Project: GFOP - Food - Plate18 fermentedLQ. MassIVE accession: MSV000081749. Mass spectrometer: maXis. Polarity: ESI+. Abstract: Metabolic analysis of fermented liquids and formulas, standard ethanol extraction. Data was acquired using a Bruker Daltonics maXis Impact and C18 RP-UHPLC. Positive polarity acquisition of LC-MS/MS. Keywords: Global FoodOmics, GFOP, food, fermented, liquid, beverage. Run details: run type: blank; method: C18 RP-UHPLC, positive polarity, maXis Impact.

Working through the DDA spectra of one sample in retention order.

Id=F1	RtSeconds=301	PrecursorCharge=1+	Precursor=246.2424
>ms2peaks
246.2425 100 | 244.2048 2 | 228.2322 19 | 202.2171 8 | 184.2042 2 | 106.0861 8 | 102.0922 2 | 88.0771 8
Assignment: Composition C14H32NO2+; not identified further. Class: Fatty Acyls.
Fragment ions: 246.2425: C14H32NO2+ (precursor); 228.2322: C14H30NO+ loss of H2O; 202.2171: C12H28NO+ loss of C2H4O

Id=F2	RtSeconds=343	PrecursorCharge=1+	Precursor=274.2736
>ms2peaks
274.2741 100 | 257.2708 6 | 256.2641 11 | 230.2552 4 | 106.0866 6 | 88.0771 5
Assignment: Likely formula C16H35NO2 ([M+H]+, ion C16H36NO2+).
Fragment ions: 274.2741: C16H36NO2+ (precursor); 256.2641: C16H34NO+ loss of H2O; 106.0866: C4H12NO2+
Ranked candidates: Lauryldiethanolamine, CCCCCCCCCCCCN(CCO)CCO as [M+H]+ (0.34); Palmitic acid, CCCCCCCCCCCCCCCC(=O)O as [M+NH4]+ (0.12); something else (0.54)
